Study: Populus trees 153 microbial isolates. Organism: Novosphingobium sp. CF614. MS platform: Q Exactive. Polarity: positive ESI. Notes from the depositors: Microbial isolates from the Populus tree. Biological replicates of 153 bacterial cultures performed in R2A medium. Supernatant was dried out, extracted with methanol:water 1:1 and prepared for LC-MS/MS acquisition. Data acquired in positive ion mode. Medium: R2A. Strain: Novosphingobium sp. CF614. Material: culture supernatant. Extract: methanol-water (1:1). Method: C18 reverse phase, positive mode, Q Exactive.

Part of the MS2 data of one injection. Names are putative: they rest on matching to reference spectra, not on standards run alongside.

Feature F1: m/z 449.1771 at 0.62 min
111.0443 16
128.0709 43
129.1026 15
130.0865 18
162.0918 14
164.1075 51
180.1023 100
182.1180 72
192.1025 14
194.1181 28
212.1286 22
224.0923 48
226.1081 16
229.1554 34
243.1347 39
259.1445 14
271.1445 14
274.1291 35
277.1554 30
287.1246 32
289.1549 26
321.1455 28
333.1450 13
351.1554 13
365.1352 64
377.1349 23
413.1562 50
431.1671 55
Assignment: Ion C18H29N2O11+, likely [M+H]+ of C18H28N2O11; structure open. (p = 0.90).
Peak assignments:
111.0443 C6H7O2+
128.0709 C6H10NO2+
129.1026 C6H13N2O+
130.0865 C6H12NO2+
162.0918 C10H12NO+
164.1075 C10H14NO+
180.1023 C10H14NO2+
182.1180 C10H16NO2+
192.1025 C11H14NO2+
194.1181 C11H16NO2+
212.1286 C11H18NO3+
224.0923 C11H14NO4+
226.1081 C11H16NO4+
229.1554 C11H21N2O3+
243.1347 C11H19N2O4+
259.1445 C15H19N2O2+ loss of C3H10O9
271.1445 C16H19N2O2+ loss of C2H10O9
274.1291 C12H20NO6+ loss of C6H9NO5
277.1554 C15H21N2O3+ loss of C3H8O8
287.1246 C12H19N2O6+ loss of C6H10O5
289.1549 C16H21N2O3+ loss of C2H8O8
321.1455 C16H21N2O5+ loss of C2H8O6
333.1450 C17H21N2O5+ loss of CH8O6
351.1554 C17H23N2O6+ loss of CH6O5
365.1352 C17H21N2O7+ loss of CH8O4
377.1349 C18H21N2O7+ loss of H8O4
413.1562 C18H25N2O9+ loss of 2 H2O
431.1671 C18H27N2O10+ loss of H2O

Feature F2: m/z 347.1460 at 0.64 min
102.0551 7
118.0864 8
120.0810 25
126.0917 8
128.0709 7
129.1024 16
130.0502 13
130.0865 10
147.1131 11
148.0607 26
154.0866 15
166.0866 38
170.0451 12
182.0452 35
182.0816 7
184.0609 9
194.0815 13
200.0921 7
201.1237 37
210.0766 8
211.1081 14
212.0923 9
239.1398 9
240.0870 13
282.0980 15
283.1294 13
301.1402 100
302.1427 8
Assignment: Ion C14H23N2O8+, likely [M+H]+ of C14H22N2O8; structure open. Class: Carboxylic acids and derivatives. (p = 0.98).
Peak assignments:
102.0551 C4H8NO2+
118.0864 C5H12NO2+
120.0810 C8H10N+
126.0917 C7H12NO+
128.0709 C6H10NO2+
129.1024 C6H13N2O+
130.0502 C5H8NO3+
130.0865 C6H12NO2+
147.1131 C6H15N2O2+
148.0607 C5H10NO4+ loss of C9H13NO4
154.0866 C8H12NO2+ loss of C6H11NO6
166.0866 C9H12NO2+ loss of C5H11NO6
170.0451 C7H8NO4+ loss of C7H15NO4
182.0452 C8H8NO4+ loss of C6H15NO4
182.0816 C9H12NO3+ loss of C5H11NO5
184.0609 C8H10NO4+ loss of C6H13NO4
194.0815 C10H12NO3+ loss of C4H11NO5
200.0921 C9H14NO4+ loss of C5H9NO4
201.1237 C9H17N2O3+ loss of C5H6O5
210.0766 C10H12NO4+ loss of C4H11NO4
211.1081 C10H15N2O3+ loss of C4H8O5
212.0923 C10H14NO4+ loss of C4H9NO4
239.1398 C12H19N2O3+ loss of C2H4O5
240.0870 C11H14NO5+ loss of C3H9NO3
282.0980 C13H16NO6+ loss of CH7NO2
283.1294 C13H19N2O5+ loss of CH2O2 + H2O
301.1402 C13H21N2O6+ loss of CH2O2

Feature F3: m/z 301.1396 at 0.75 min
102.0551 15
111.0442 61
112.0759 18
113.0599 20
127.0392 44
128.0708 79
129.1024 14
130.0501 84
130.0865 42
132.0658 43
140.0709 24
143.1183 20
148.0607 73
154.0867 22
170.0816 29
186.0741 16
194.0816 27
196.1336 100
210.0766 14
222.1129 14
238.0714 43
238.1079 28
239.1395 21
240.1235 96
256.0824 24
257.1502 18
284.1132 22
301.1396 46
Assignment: The ion is C13H21N2O6+. (p = 0.97).
Peak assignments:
102.0551 C4H8NO2+ loss of C9H13NO4
111.0442 C6H7O2+ loss of C7H14N2O4
112.0759 C6H10NO+ loss of C7H11NO5
113.0599 C6H9O2+ loss of C7H12N2O4
127.0392 C6H7O3+ loss of C7H14N2O3
128.0708 C6H10NO2+ loss of C7H11NO4
129.1024 C6H13N2O+ loss of C7H8O5
130.0501 C5H8NO3+ loss of C8H13NO3
130.0865 C6H12NO2+ loss of C7H9NO4
132.0658 C5H10NO3+ loss of C8H11NO3
140.0709 C7H10NO2+ loss of C6H11NO4
143.1183 C7H15N2O+ loss of C6H6O5
148.0607 C5H10NO4+ loss of C8H11NO2
154.0867 C8H12NO2+ loss of C5H9NO4
170.0816 C8H12NO3+ loss of C5H9NO3
194.0816 C10H12NO3+ loss of C3H9NO3
196.1336 C11H18NO2+ loss of C2H3NO4
210.0766 C10H12NO4+ loss of C3H9NO2
222.1129 C12H16NO3+ loss of CH5NO3
238.0714 C11H12NO5+ loss of C2H9NO
238.1079 C12H16NO4+ loss of CH5NO2
239.1395 C12H19N2O3+ loss of CH2O3
240.1235 C12H18NO4+ loss of CH3NO2
256.0824 C11H14NO6+ loss of C2H7N
257.1502 C12H21N2O4+ loss of CO2
284.1132 C13H18NO6+ loss of NH3
301.1396 C13H21N2O6+ (precursor)

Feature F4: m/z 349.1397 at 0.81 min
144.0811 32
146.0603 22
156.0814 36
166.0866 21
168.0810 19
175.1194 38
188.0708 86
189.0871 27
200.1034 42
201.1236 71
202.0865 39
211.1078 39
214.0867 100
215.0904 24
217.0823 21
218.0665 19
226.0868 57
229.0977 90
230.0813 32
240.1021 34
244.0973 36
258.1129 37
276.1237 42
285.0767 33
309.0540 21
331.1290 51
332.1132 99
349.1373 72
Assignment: Not annotated.

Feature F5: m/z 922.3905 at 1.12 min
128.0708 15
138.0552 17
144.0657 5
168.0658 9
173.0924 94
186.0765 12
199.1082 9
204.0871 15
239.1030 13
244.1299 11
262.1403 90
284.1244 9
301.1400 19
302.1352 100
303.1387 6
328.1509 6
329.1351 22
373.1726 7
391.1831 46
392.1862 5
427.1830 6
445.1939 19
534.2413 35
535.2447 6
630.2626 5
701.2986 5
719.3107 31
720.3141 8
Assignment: C37H59N7O20, [M+H]+: (NAG)(anNAM)-AemA or an isomer (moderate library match). CC(=O)NC1C(OC2C3COC(O3)C(NC(C)=O)C2OC(C)C(=O)NC(C)C(=O)NC(CCC(=O)NC(CCCC(N)C(=O)O)C(=O)NC(C)C(=O)O)C(=O)O)OC(CO)C(O)C1O.
Peak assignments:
128.0708 C6H10NO2+
138.0552 C7H8NO2+
144.0657 C6H10NO3+
168.0658 C8H10NO3+
173.0924 C7H13N2O3+
186.0765 C8H12NO4+
199.1082 C9H15N2O3+
204.0871 C8H14NO5+
239.1030 C11H15N2O4+
284.1244 C12H18N3O5+
373.1726 C15H25N4O7+
391.1831 C15H27N4O8+

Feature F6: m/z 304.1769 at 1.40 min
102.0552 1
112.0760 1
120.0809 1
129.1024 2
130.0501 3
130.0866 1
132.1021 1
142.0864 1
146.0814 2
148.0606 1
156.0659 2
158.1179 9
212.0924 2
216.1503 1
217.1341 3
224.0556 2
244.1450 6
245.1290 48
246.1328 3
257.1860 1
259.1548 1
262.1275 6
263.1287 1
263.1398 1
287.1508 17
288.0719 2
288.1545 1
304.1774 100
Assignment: Ion C15H22N5O2+, likely [M+H]+ of C15H21N5O2; structure open. (p = 0.94).
Peak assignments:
129.1024 C6H13N2O+ loss of C9H9N3O
158.1179 C8H16NO2+ loss of C7H6N4
217.1341 C13H17N2O+ loss of C2H5N3O
244.1450 C14H18N3O+ loss of CH4N2O
245.1290 C14H17N2O2+ loss of CH5N3
287.1508 C15H19N4O2+ loss of NH3
304.1774 C15H22N5O2+ (precursor)
Candidates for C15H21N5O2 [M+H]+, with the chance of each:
N=C(N)NCCCC1NC(=O)C(Cc2ccccc2)NC1=O: 0.43
none of these: 0.57

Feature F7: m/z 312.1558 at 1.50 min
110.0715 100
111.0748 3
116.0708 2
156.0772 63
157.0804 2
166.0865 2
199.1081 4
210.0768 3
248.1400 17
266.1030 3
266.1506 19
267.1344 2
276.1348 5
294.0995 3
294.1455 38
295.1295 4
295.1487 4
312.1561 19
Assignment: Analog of 3-hydroxybutyroyl histidine (CC(O)CC(=O)NC(Cc1c[nH]cn1)C(=O)O); mass difference +70.0419, +C4H6O. That gives C14H21N3O5 ([M+H]+). The link is tentative.
Peak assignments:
110.0715 C5H8N3+
156.0772 C6H10N3O2+ loss of C8H12O3
248.1400 C13H18N3O2+ loss of CH2O2 + H2O
266.1506 C13H20N3O3+ loss of CH2O2
276.1348 C14H18N3O3+ loss of 2 H2O
294.1455 C14H20N3O4+ loss of H2O
312.1561 C14H22N3O5+ (precursor)

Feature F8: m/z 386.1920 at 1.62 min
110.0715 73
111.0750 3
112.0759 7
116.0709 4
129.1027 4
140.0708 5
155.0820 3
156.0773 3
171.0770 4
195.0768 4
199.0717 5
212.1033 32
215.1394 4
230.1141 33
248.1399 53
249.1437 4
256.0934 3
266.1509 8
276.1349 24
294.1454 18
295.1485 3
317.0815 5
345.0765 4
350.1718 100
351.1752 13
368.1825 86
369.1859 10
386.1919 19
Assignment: Ion C17H28N3O7+, likely [M+H]+ of C17H27N3O7; structure open. (p = 0.98).
Peak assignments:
110.0715 C5H8N3+
129.1027 C6H13N2O+
140.0708 C7H10NO2+
195.0768 C9H11N2O3+ loss of C8H17NO4
199.0717 C8H11N2O4+ loss of C9H17NO3
212.1033 C9H14N3O3+ loss of C8H14O4
230.1141 C9H16N3O4+ loss of C8H12O3
248.1399 C13H18N3O2+ loss of C4H10O5
266.1509 C13H20N3O3+ loss of C4H8O4
276.1349 C14H18N3O3+ loss of C3H10O4
294.1454 C14H20N3O4+ loss of C3H8O3
350.1718 C17H24N3O5+ loss of 2 H2O
368.1825 C17H26N3O6+ loss of H2O
386.1919 C17H28N3O7+ (precursor)

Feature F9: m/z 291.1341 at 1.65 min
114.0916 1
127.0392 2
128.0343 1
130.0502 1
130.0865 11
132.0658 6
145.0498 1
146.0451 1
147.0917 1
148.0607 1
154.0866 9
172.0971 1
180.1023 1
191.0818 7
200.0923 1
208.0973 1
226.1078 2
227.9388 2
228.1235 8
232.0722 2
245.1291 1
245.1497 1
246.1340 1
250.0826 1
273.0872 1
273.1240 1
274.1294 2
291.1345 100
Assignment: Ion formula probably C15H19N2O4+. (p = 0.77).
Peak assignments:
114.0916 C6H12NO+ loss of C9H7NO3
127.0392 C6H7O3+ loss of C9H12N2O
128.0343 C5H6NO3+ loss of C10H13NO
130.0502 C5H8NO3+ loss of C10H11NO
130.0865 C6H12NO2+ loss of C9H7NO2
132.0658 C5H10NO3+ loss of C10H9NO
145.0498 C6H9O4+ loss of C9H10N2
146.0451 C5H8NO4+ loss of C10H11N
147.0917 C9H11N2+ loss of C6H8O4
148.0607 C5H10NO4+ loss of C10H9N
154.0866 C8H12NO2+ loss of C7H7NO2
172.0971 C8H14NO3+ loss of C7H5NO
180.1023 C10H14NO2+ loss of C5H5NO2
191.0818 C10H11N2O2+ loss of C5H8O2
200.0923 C9H14NO4+ loss of C6H5N
208.0973 C11H14NO3+ loss of C4H5NO
226.1078 C11H16NO4+ loss of C4H3N
245.1291 C14H17N2O2+ loss of CH2O2
273.1240 C15H17N2O3+ loss of H2O
291.1345 C15H19N2O4+ (precursor)

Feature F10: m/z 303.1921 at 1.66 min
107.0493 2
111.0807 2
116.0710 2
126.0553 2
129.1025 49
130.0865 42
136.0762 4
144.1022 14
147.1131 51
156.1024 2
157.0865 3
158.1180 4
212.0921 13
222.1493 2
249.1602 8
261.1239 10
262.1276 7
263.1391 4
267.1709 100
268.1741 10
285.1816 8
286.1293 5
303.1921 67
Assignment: Ion C14H27N2O5+, likely [M+H]+ of C14H26N2O5; structure open. Class: Carboxylic acids and derivatives. (p = 0.98).
Peak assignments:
129.1025 C6H13N2O+ loss of C8H14O4
130.0865 C6H12NO2+ loss of C8H15NO3
136.0762 C8H10NO+ loss of C6H17NO4
144.1022 C7H14NO2+ loss of C7H13NO3
147.1131 C6H15N2O2+ loss of C8H12O3
158.1180 C8H16NO2+ loss of C6H11NO3
249.1602 C14H21N2O2+ loss of 3 H2O
267.1709 C14H23N2O3+ loss of 2 H2O
285.1816 C14H25N2O4+ loss of H2O
303.1921 C14H27N2O5+ (precursor)

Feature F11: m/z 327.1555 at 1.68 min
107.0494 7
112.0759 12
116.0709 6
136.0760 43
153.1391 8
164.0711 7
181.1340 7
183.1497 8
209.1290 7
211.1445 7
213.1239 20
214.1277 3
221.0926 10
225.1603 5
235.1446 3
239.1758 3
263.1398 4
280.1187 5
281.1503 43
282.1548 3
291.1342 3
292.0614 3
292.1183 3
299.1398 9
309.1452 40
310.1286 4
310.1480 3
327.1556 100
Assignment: Ion C15H23N2O6+, likely [M+H]+ of C15H22N2O6; structure open. (p = 0.80).
Peak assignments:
107.0494 C7H7O+
112.0759 C6H10NO+
116.0709 C5H10NO2+
136.0760 C8H10NO+ loss of C7H13NO5
153.1391 C9H17N2+ loss of C6H6O6
164.0711 C9H10NO2+ loss of C6H13NO4
181.1340 C10H17N2O+ loss of C5H6O5
183.1497 C10H19N2O+ loss of C5H4O5
209.1290 C11H17N2O2+ loss of C4H6O4
211.1445 C11H19N2O2+ loss of C4H4O4
213.1239 C10H17N2O3+ loss of C5H6O3
221.0926 C11H13N2O3+ loss of C4H10O3
225.1603 C12H21N2O2+ loss of C3H2O4
235.1446 C13H19N2O2+ loss of C2H4O4
239.1758 C13H23N2O2+ loss of C2O4
263.1398 C14H19N2O3+ loss of CH2O2 + H2O
280.1187 C14H18NO5+ loss of CH5NO
281.1503 C14H21N2O4+ loss of CH2O2
291.1342 C15H19N2O4+ loss of 2 H2O
292.1183 C15H18NO5+ loss of H2O + NH3
309.1452 C15H21N2O5+ loss of H2O
310.1286 C15H20NO6+ loss of NH3
327.1556 C15H23N2O6+ (precursor)

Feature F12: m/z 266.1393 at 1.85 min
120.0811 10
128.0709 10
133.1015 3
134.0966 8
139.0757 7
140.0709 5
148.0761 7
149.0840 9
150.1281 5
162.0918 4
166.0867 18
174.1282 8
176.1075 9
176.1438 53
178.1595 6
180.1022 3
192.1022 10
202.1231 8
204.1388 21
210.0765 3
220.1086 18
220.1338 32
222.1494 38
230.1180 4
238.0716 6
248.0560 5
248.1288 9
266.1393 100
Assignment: The ion is C14H20NO4+. (p = 1.00).
Peak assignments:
120.0811 C8H10N+ loss of C6H10O4
128.0709 C6H10NO2+ loss of C8H10O2
133.1015 C10H13+ loss of C4H7NO4
134.0966 C9H12N+ loss of C5H8O4
139.0757 C8H11O2+ loss of C6H9NO2
140.0709 C7H10NO2+ loss of C7H10O2
148.0761 C9H10NO+ loss of C5H10O3
149.0840 C9H11NO+•
150.1281 C10H16N+ loss of C4H4O4
162.0918 C10H12NO+ loss of C4H8O3
166.0867 C9H12NO2+ loss of C5H8O2
174.1282 C12H16N+ loss of C2H4O4
176.1075 C11H14NO+ loss of C3H6O3
176.1438 C12H18N+ loss of C2H2O4
178.1595 C12H20N+ loss of C2O4
180.1022 C10H14NO2+ loss of C4H6O2
192.1022 C11H14NO2+ loss of C3H6O2
202.1231 C13H16NO+ loss of CH2O2 + H2O
204.1388 C13H18NO+ loss of CH2O3
210.0765 C10H12NO4+ loss of C4H8
220.1086 C13H16O3+•
220.1338 C13H18NO2+ loss of CH2O2
222.1494 C13H20NO2+ loss of CO2
230.1180 C14H16NO2+ loss of 2 H2O
248.1288 C14H18NO3+ loss of H2O
266.1393 C14H20NO4+ (precursor)
